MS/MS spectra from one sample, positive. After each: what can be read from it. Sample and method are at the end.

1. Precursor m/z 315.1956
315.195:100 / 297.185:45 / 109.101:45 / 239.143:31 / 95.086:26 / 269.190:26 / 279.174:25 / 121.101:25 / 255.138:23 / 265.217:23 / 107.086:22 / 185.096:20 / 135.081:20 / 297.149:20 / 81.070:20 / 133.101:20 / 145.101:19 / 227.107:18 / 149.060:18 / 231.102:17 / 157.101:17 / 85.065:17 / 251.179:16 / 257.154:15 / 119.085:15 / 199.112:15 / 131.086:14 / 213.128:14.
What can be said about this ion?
Composition C20H27O3+; not identified further. (p = 1.00). Retention time: 10.0 min.
Peak formulas, by exact mass: 81.070 = C6H9+; 85.065 = C5H9O+; 95.086 = C7H11+; 107.086 = C8H11+; 109.101 = C8H13+; 119.085 = C9H11+; 121.101 = C9H13+; 131.086 = C10H11+; 133.101 = C10H13+; 135.081 = C9H11O+; 145.101 = C11H13+; 149.060 = C9H9O2+; 157.101 = C12H13+; 185.096 = C13H13O+; 199.112 = C14H15O+; 213.128 = C15H17O+; 227.107 = C15H15O2+ loss of C5H12O; 231.102 = C14H15O3+ loss of C6H12; 239.143 = C17H19O+ loss of C3H8O2; 251.179 = C19H23+ loss of CH2O2 + H2O; 255.138 = C17H19O2+ loss of C3H8O; 257.154 = C17H21O2+ loss of C3H6O; 269.190 = C19H25O+ loss of CH2O2; 279.174 = C20H23O+ loss of 2 H2O; 297.185 = C20H25O2+ loss of H2O; 315.195 = precursor

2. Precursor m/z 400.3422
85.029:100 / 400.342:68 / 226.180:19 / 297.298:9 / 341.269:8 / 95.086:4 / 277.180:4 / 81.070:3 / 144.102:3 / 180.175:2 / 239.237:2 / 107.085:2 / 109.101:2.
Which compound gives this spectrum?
acylcarnitine; CAR 16:0; C23H45NO4; [M+H]+. Retention time: 10.0 min.
Peak formulas, by exact mass: 85.029 = C4H5O2+; 95.086 = C7H11+; 226.180 = C13H24NO2+; 341.269 = C20H37O4+ loss of C3H9N; 400.342 = precursor

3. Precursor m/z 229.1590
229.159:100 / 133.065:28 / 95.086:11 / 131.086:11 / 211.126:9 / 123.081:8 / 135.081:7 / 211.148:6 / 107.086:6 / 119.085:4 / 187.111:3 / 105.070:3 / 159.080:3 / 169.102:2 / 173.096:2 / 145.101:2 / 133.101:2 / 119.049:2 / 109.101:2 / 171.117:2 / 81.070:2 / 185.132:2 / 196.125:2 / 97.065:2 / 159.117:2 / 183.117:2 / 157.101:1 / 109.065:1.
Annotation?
Composition C16H21O+; not identified further. (p = 1.00). Retention time: 10.1 min.
Peak formulas, by exact mass: 81.070 = C6H9+; 95.086 = C7H11+; 97.065 = C6H9O+; 105.070 = C8H9+; 107.086 = C8H11+; 109.065 = C7H9O+; 109.101 = C8H13+; 119.049 = C8H7O+; 119.085 = C9H11+; 123.081 = C8H11O+; 131.086 = C10H11+ loss of C6H10O; 133.065 = C9H9O+ loss of C7H12; 133.101 = C10H13+ loss of C6H8O; 135.081 = C9H11O+ loss of C7H10; 145.101 = C11H13+ loss of C5H8O; 157.101 = C12H13+ loss of C4H8O; 159.080 = C11H11O+ loss of C5H10; 159.117 = C12H15+ loss of C4H6O; 169.102 = C13H13+ loss of C3H8O; 171.117 = C13H15+ loss of C3H6O; 173.096 = C12H13O+ loss of C4H8; 183.117 = C14H15+ loss of C2H6O; 185.132 = C14H17+ loss of C2H4O; 187.111 = C13H15O+ loss of C3H6; 211.148 = C16H19+ loss of H2O; 229.159 = precursor

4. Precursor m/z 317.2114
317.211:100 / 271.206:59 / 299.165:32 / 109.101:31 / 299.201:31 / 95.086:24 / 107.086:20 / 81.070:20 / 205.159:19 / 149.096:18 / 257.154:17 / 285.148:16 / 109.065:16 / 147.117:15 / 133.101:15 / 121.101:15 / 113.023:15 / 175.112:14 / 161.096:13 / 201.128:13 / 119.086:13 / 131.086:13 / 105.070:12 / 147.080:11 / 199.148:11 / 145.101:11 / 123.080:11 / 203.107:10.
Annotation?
Composition C20H29O3+; not identified further. (p = 1.00). Retention time: 10.1 min.
Structure candidates for C20H28O3 [M+H]+, most likely first: 7% C=C1CCC2C(C)(C(=O)O)CCCC2(C)C1CCc1ccoc1; 5% Hardwickic acid, CC1CCC2(C)C(C(=O)O)=CCCC2C1(C)CCc1ccoc1; 5% CC1=CCCC2C1(C)CCC(C(=O)O)C2(C)CCc1ccoc1; 4% CC1=CCCC2C1(C)CCC(C)C2(CCc1ccoc1)C(=O)O; 4% Spongia-13(16),14-dien-19-oic acid, CC1(C(=O)O)CCCC2(C)C1CCC1(C)c3cocc3CCC12; 75% other
Peak formulas, by exact mass: 81.070 = C6H9+; 95.086 = C7H11+; 105.070 = C8H9+; 107.086 = C8H11+; 109.065 = C7H9O+; 109.101 = C8H13+; 113.023 = C5H5O3+; 119.086 = C9H11+; 121.101 = C9H13+; 123.080 = C8H11O+; 131.086 = C10H11+; 133.101 = C10H13+; 145.101 = C11H13+; 147.080 = C10H11O+; 147.117 = C11H15+; 149.096 = C10H13O+; 161.096 = C11H13O+; 175.112 = C12H15O+; 199.148 = C15H19+; 201.128 = C14H17O+; 203.107 = C13H15O2+; 205.159 = C14H21O+; 257.154 = C17H21O2+ loss of C3H8O; 271.206 = C19H27O+ loss of CH2O2; 299.201 = C20H27O2+ loss of H2O; 317.211 = precursor

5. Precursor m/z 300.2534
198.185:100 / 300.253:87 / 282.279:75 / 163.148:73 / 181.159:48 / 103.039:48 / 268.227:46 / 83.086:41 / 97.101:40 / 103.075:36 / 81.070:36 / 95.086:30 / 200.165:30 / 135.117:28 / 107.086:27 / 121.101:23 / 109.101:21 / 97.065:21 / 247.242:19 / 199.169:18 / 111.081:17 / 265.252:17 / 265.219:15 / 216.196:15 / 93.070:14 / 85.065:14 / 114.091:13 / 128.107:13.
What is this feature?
Composition C17H34NO3+; not identified further. (p = 0.99). Retention time: 10.1 min.
Peak formulas, by exact mass: 81.070 = C6H9+; 83.086 = C6H11+; 85.065 = C5H9O+; 93.070 = C7H9+; 95.086 = C7H11+; 97.065 = C6H9O+; 97.101 = C7H13+; 103.039 = C4H7O3+; 103.075 = C5H11O2+; 107.086 = C8H11+; 109.101 = C8H13+; 111.081 = C7H11O+; 114.091 = C6H12NO+; 121.101 = C9H13+; 128.107 = C7H14NO+; 135.117 = C10H15+; 163.148 = C12H19+; 181.159 = C12H21O+; 198.185 = C12H24NO+; 199.169 = C12H23O2+; 200.165 = C11H22NO2+; 216.196 = C12H26NO2+ loss of C5H8O; 268.227 = C16H30NO2+ loss of CH4O; 300.253 = precursor

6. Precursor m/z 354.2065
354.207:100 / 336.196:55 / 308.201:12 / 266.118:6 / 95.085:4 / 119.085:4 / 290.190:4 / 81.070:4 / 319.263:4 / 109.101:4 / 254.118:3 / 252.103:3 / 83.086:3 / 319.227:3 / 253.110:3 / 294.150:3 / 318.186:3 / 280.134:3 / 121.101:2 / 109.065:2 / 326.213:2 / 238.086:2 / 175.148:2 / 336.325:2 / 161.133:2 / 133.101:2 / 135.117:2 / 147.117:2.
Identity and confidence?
Composition C22H28NO3+; not identified further. (p = 1.00). Retention time: 10.2 min.
Peak formulas, by exact mass: 81.070 = C6H9+; 83.086 = C6H11+; 95.085 = C7H11+; 109.065 = C7H9O+; 109.101 = C8H13+; 119.085 = C9H11+; 121.101 = C9H13+; 175.148 = C13H19+; 238.086 = C15H12NO2+; 252.103 = C16H14NO2+; 254.118 = C16H16NO2+; 266.118 = C17H16NO2+ loss of C5H12O; 280.134 = C18H18NO2+ loss of C4H10O; 290.190 = C21H24N+ loss of CH2O2 + H2O; 294.150 = C19H20NO2+ loss of C3H8O; 308.201 = C21H26NO+ loss of CH2O2; 318.186 = C22H24NO+ loss of 2 H2O; 336.196 = C22H26NO2+ loss of H2O; 354.207 = precursor

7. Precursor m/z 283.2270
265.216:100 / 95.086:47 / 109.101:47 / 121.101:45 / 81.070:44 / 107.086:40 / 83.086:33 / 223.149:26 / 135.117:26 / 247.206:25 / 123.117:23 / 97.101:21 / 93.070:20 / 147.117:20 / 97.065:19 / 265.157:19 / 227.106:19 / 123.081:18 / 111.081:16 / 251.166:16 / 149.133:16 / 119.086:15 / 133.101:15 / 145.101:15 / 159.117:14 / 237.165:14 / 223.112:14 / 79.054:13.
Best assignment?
Composition C17H31O3+; not identified further. (p = 0.99). Retention time: 10.2 min.
Peak formulas, by exact mass: 79.054 = C6H7+; 81.070 = C6H9+; 83.086 = C6H11+; 93.070 = C7H9+; 95.086 = C7H11+; 97.065 = C6H9O+; 97.101 = C7H13+; 107.086 = C8H11+; 109.101 = C8H13+; 111.081 = C7H11O+; 119.086 = C9H11+; 121.101 = C9H13+; 123.081 = C8H11O+; 123.117 = C9H15+; 133.101 = C10H13+; 135.117 = C10H15+; 145.101 = C11H13+; 147.117 = C11H15+; 149.133 = C11H17+; 247.206 = C17H27O+ loss of 2 H2O; 265.216 = C17H29O2+ loss of H2O

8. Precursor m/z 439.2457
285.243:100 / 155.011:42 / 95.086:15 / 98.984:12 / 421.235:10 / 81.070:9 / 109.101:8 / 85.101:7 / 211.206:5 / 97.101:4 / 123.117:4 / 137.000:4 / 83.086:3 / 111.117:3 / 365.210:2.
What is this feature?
Composition C20H40O8P+; not identified further. (p = 0.97). Retention time: 10.3 min.
Peak formulas, by exact mass: 81.070 = C6H9+; 85.101 = C6H13+; 95.086 = C7H11+; 98.984 = H4O4P+; 109.101 = C8H13+; 155.011 = C3H8O5P+; 211.206 = C14H27O+; 285.243 = C17H33O3+; 421.235 = C20H38O7P+ loss of H2O

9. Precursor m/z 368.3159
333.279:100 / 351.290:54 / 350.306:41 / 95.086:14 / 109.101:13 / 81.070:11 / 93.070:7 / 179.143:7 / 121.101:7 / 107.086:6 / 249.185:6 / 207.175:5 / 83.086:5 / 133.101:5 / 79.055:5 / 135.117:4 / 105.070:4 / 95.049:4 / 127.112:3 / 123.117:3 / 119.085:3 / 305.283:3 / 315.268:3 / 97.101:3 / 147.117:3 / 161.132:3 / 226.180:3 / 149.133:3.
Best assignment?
Composition C22H42NO3+; not identified further. (p = 1.00). Retention time: 10.4 min.
Peak formulas, by exact mass: 79.055 = C6H7+; 81.070 = C6H9+; 83.086 = C6H11+; 93.070 = C7H9+; 95.049 = C6H7O+; 95.086 = C7H11+; 105.070 = C8H9+; 107.086 = C8H11+; 109.101 = C8H13+; 121.101 = C9H13+; 133.101 = C10H13+; 135.117 = C10H15+; 179.143 = C12H19O+; 207.175 = C14H23O+; 333.279 = C22H37O2+ loss of H2O + NH3; 350.306 = C22H40NO2+ loss of H2O; 351.290 = C22H39O3+ loss of NH3

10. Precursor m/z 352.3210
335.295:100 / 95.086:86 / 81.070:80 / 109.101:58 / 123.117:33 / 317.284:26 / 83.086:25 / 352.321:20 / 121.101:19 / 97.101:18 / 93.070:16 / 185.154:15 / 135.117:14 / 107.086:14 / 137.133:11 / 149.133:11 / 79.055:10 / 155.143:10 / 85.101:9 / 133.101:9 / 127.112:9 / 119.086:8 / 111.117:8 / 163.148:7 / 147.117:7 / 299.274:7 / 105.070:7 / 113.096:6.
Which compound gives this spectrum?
Composition C22H42NO2+; not identified further. (p = 1.00). Retention time: 10.4 min.
Peak formulas, by exact mass: 79.055 = C6H7+; 81.070 = C6H9+; 83.086 = C6H11+; 85.101 = C6H13+; 93.070 = C7H9+; 95.086 = C7H11+; 97.101 = C7H13+; 105.070 = C8H9+; 107.086 = C8H11+; 109.101 = C8H13+; 111.117 = C8H15+; 113.096 = C7H13O+; 119.086 = C9H11+; 121.101 = C9H13+; 123.117 = C9H15+; 127.112 = C8H15O+; 133.101 = C10H13+; 135.117 = C10H15+; 137.133 = C10H17+; 147.117 = C11H15+; 149.133 = C11H17+; 155.143 = C10H19O+; 163.148 = C12H19+; 185.154 = C11H21O2+; 299.274 = C22H35+ loss of 2 H2O + NH3; 317.284 = C22H37O+ loss of H2O + NH3; 335.295 = C22H39O2+ loss of NH3; 352.321 = precursor

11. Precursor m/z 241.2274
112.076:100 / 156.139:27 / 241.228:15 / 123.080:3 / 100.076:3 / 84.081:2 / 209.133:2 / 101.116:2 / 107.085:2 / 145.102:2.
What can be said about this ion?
Composition C14H29N2O+; not identified further. (p = 0.99). Retention time: 10.4 min.
Structure candidates for C14H28N2O [M+H]+, most likely first: 30% N,N-dibutylpiperidine-1-carboxamide, CCCCN(CCCC)C(=O)N1CCCCC1; 70% other
Peak formulas, by exact mass: 112.076 = C6H10NO+; 156.139 = C9H18NO+ loss of C5H11N; 241.228 = precursor

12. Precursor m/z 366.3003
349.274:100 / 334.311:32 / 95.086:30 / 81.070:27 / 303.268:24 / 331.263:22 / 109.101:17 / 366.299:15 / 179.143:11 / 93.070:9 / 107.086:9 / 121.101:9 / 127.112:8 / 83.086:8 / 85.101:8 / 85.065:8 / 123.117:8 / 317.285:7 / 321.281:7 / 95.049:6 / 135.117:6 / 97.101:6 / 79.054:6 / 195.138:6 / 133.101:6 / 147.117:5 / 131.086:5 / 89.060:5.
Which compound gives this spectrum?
Composition C22H40NO3+; not identified further. (p = 1.00). Retention time: 10.4 min.
Peak formulas, by exact mass: 79.054 = C6H7+; 81.070 = C6H9+; 83.086 = C6H11+; 85.065 = C5H9O+; 85.101 = C6H13+; 93.070 = C7H9+; 95.049 = C6H7O+; 95.086 = C7H11+; 97.101 = C7H13+; 107.086 = C8H11+; 109.101 = C8H13+; 121.101 = C9H13+; 123.117 = C9H15+; 127.112 = C8H15O+; 131.086 = C10H11+; 133.101 = C10H13+; 135.117 = C10H15+; 147.117 = C11H15+; 179.143 = C12H19O+; 195.138 = C12H19O2+; 303.268 = C21H35O+ loss of CH5NO2; 331.263 = C22H35O2+ loss of H2O + NH3; 349.274 = C22H37O3+ loss of NH3; 366.299 = precursor

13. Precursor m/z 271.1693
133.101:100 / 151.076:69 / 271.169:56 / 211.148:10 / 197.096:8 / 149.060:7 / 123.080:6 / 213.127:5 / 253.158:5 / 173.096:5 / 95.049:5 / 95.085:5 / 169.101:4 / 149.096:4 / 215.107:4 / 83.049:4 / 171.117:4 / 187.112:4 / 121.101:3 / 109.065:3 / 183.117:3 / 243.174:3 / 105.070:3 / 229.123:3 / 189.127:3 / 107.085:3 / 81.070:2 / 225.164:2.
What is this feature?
Composition C18H23O2+; not identified further. (p = 0.99). Retention time: 10.5 min.
Peak formulas, by exact mass: 95.049 = C6H7O+; 95.085 = C7H11+; 123.080 = C8H11O+; 133.101 = C10H13+; 149.060 = C9H9O2+; 151.076 = C9H11O2+; 169.101 = C13H13+; 173.096 = C12H13O+ loss of C6H10O; 197.096 = C14H13O+ loss of C4H10O; 211.148 = C16H19+ loss of C2H4O2; 213.127 = C15H17O+ loss of C3H6O; 253.158 = C18H21O+ loss of H2O; 271.169 = precursor

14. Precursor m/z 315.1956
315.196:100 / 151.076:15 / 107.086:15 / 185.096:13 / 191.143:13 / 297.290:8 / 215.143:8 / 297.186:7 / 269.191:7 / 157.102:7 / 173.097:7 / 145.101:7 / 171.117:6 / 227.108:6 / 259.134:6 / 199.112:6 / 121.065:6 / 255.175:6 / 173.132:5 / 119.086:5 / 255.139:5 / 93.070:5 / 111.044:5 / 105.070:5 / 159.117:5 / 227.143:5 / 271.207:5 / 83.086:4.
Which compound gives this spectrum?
Composition C20H27O3+; not identified further. (p = 1.00). Retention time: 10.5 min.
Peak formulas, by exact mass: 83.086 = C6H11+; 93.070 = C7H9+; 105.070 = C8H9+; 107.086 = C8H11+; 111.044 = C6H7O2+; 119.086 = C9H11+; 121.065 = C8H9O+; 145.101 = C11H13+; 151.076 = C9H11O2+; 157.102 = C12H13+; 159.117 = C12H15+; 171.117 = C13H15+; 173.097 = C12H13O+; 173.132 = C13H17+; 185.096 = C13H13O+; 191.143 = C13H19O+; 199.112 = C14H15O+; 215.143 = C15H19O+; 227.143 = C16H19O+ loss of C4H8O2; 255.175 = C18H23O+ loss of C2H4O2; 259.134 = C16H19O3+ loss of C4H8; 269.191 = C19H25O+ loss of CH2O2; 271.207 = C19H27O+ loss of CO2; 297.186 = C20H25O2+ loss of H2O; 315.196 = precursor

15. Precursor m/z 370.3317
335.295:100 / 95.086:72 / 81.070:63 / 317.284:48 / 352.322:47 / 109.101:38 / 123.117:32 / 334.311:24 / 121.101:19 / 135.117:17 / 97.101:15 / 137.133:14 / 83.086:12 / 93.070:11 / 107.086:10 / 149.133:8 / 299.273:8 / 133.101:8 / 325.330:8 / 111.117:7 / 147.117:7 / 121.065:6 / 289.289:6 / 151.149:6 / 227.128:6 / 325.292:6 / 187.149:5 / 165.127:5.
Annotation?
Composition C22H44NO3+; not identified further. (p = 0.99). Retention time: 10.5 min.
Peak formulas, by exact mass: 81.070 = C6H9+; 83.086 = C6H11+; 93.070 = C7H9+; 95.086 = C7H11+; 97.101 = C7H13+; 107.086 = C8H11+; 109.101 = C8H13+; 111.117 = C8H15+; 121.065 = C8H9O+; 121.101 = C9H13+; 123.117 = C9H15+; 133.101 = C10H13+; 135.117 = C10H15+; 137.133 = C10H17+; 147.117 = C11H15+; 149.133 = C11H17+; 151.149 = C11H19+; 165.127 = C11H17O+; 187.149 = C14H19+; 289.289 = C21H37+ loss of CH7NO3; 299.273 = C22H35+ loss of H9NO3; 317.284 = C22H37O+ loss of 2 H2O + NH3; 334.311 = C22H40NO+ loss of 2 H2O; 335.295 = C22H39O2+ loss of H2O + NH3; 352.322 = C22H42NO2+ loss of H2O

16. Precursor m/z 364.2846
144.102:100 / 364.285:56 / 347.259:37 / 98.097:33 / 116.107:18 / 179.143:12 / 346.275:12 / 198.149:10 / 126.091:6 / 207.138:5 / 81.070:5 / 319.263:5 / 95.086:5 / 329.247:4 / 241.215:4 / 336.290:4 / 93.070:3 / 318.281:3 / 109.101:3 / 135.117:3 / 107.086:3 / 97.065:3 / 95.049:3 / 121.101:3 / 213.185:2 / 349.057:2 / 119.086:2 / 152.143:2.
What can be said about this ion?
Composition C22H38NO3+; not identified further. (p = 0.97). Retention time: 10.6 min.
Peak formulas, by exact mass: 81.070 = C6H9+; 95.086 = C7H11+; 98.097 = C6H12N+; 116.107 = C6H14NO+; 126.091 = C7H12NO+; 144.102 = C7H14NO2+; 179.143 = C12H19O+; 198.149 = C11H20NO2+; 207.138 = C13H19O2+; 241.215 = C15H29O2+; 319.263 = C21H35O2+ loss of CH3NO; 329.247 = C22H33O2+ loss of H2O + NH3; 336.290 = C21H38NO2+ loss of CO; 346.275 = C22H36NO2+ loss of H2O; 347.259 = C22H35O3+ loss of NH3; 364.285 = precursor

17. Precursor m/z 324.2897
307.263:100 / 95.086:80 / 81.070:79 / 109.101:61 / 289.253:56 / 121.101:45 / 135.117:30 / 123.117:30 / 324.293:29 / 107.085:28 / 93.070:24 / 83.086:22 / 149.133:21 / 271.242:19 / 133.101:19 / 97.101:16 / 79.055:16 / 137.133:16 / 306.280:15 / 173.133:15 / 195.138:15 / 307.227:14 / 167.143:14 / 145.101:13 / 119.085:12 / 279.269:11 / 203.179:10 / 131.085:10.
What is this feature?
Composition C20H38NO2+; not identified further. (p = 1.00). Retention time: 10.6 min.
Peak formulas, by exact mass: 79.055 = C6H7+; 81.070 = C6H9+; 83.086 = C6H11+; 93.070 = C7H9+; 95.086 = C7H11+; 97.101 = C7H13+; 107.085 = C8H11+; 109.101 = C8H13+; 119.085 = C9H11+; 121.101 = C9H13+; 123.117 = C9H15+; 131.085 = C10H11+; 133.101 = C10H13+; 135.117 = C10H15+; 137.133 = C10H17+; 145.101 = C11H13+; 149.133 = C11H17+; 167.143 = C11H19O+; 173.133 = C13H17+; 195.138 = C12H19O2+; 271.242 = C20H31+ loss of 2 H2O + NH3; 279.269 = C19H35O+ loss of CH3NO; 289.253 = C20H33O+ loss of H2O + NH3; 306.280 = C20H36NO+ loss of H2O; 307.263 = C20H35O2+ loss of NH3; 324.293 = precursor

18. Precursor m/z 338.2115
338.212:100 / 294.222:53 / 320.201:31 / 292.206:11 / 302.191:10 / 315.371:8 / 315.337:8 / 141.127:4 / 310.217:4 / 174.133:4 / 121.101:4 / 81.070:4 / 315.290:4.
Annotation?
Composition C22H28NO2+; not identified further. (p = 1.00). Retention time: 10.6 min.
Peak formulas, by exact mass: 81.070 = C6H9+; 121.101 = C9H13+; 141.127 = C9H17O+; 292.206 = C21H26N+ loss of CH2O2; 294.222 = C21H28N+ loss of CO2; 302.191 = C22H24N+ loss of 2 H2O; 310.217 = C21H28NO+ loss of CO; 320.201 = C22H26NO+ loss of H2O; 338.212 = precursor

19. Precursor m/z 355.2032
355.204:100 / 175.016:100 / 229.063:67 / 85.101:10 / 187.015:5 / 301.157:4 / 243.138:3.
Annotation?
Likely formula C19H31O4P ([M+H]+, ion C19H32O4P+). (p = 0.92). Retention time: 10.7 min.
Peak formulas, by exact mass: 85.101 = C6H13+; 175.016 = C6H8O4P+; 187.015 = C7H8O4P+; 229.063 = C10H14O4P+; 301.157 = C15H26O4P+ loss of C4H6; 355.204 = precursor

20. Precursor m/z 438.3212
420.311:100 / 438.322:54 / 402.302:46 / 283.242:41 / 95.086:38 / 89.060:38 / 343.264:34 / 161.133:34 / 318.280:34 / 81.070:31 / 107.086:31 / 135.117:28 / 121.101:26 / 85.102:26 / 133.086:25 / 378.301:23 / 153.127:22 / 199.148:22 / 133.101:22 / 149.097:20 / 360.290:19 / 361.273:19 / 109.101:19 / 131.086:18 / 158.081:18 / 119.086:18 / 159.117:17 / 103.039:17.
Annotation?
Composition C25H44NO5+; not identified further. (p = 0.99). Retention time: 10.7 min.
Peak formulas, by exact mass: 81.070 = C6H9+; 85.102 = C6H13+; 95.086 = C7H11+; 103.039 = C4H7O3+; 107.086 = C8H11+; 109.101 = C8H13+; 119.086 = C9H11+; 121.101 = C9H13+; 131.086 = C10H11+; 133.101 = C10H13+; 135.117 = C10H15+; 149.097 = C10H13O+; 153.127 = C10H17O+; 158.081 = C7H12NO3+; 159.117 = C12H15+; 161.133 = C12H17+; 199.148 = C15H19+; 318.280 = C21H36NO+; 343.264 = C23H35O2+ loss of C2H9NO3; 360.290 = C23H38NO2+ loss of C2H6O3; 361.273 = C23H37O3+ loss of C2H7NO2; 378.301 = C23H40NO3+ loss of C2H4O2; 420.311 = C25H42NO4+ loss of H2O; 438.322 = precursor

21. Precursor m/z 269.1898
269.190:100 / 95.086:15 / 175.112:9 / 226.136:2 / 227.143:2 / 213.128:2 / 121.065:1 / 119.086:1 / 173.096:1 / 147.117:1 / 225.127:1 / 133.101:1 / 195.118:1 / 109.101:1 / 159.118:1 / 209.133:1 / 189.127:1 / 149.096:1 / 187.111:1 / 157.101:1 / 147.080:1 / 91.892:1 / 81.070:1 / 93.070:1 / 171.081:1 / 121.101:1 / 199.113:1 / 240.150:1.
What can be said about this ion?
Composition C19H25O+; not identified further. (p = 1.00). Retention time: 10.7 min.
Peak formulas, by exact mass: 81.070 = C6H9+; 93.070 = C7H9+; 95.086 = C7H11+; 109.101 = C8H13+; 119.086 = C9H11+; 121.065 = C8H9O+; 121.101 = C9H13+; 133.101 = C10H13+; 147.080 = C10H11O+; 147.117 = C11H15+; 149.096 = C10H13O+; 157.101 = C12H13+; 159.118 = C12H15+; 171.081 = C12H11O+ loss of C7H14; 173.096 = C12H13O+ loss of C7H12; 175.112 = C12H15O+ loss of C7H10; 187.111 = C13H15O+ loss of C6H10; 189.127 = C13H17O+ loss of C6H8; 195.118 = C15H15+ loss of C4H10O; 199.113 = C14H15O+ loss of C5H10; 209.133 = C16H17+ loss of C3H8O; 213.128 = C15H17O+ loss of C4H8; 225.127 = C16H17O+ loss of C3H8; 226.136 = C16H18O+•; 227.143 = C16H19O+ loss of C3H6; 269.190 = precursor

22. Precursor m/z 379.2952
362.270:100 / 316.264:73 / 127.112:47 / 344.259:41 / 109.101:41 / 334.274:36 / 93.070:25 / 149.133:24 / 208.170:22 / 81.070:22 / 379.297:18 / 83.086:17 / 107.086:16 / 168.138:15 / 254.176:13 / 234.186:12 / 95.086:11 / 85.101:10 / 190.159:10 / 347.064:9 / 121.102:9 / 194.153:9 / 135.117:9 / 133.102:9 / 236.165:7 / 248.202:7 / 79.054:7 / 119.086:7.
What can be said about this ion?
Composition C22H39N2O3+; not identified further. (p = 0.99). Retention time: 10.8 min.
Peak formulas, by exact mass: 79.054 = C6H7+; 81.070 = C6H9+; 83.086 = C6H11+; 85.101 = C6H13+; 93.070 = C7H9+; 95.086 = C7H11+; 107.086 = C8H11+; 109.101 = C8H13+; 119.086 = C9H11+; 121.102 = C9H13+; 127.112 = C8H15O+; 133.102 = C10H13+; 135.117 = C10H15+; 149.133 = C11H17+; 168.138 = C10H18NO+; 190.159 = C13H20N+; 194.153 = C12H20NO+; 208.170 = C13H22NO+; 234.186 = C15H24NO+; 236.165 = C14H22NO2+; 248.202 = C16H26NO+; 254.176 = C14H24NO3+; 316.264 = C21H34NO+ loss of CH5NO2; 334.274 = C21H36NO2+ loss of CH3NO; 344.259 = C22H34NO2+ loss of H2O + NH3; 362.270 = C22H36NO3+ loss of NH3; 379.297 = precursor

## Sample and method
Source given for the study: Ocean Environmental Samples
Mass spectrometer: Q Exactive
Method: Q Exactive LC-MS
Title: 220420 PlumesBlooms EnvMetabOrbi
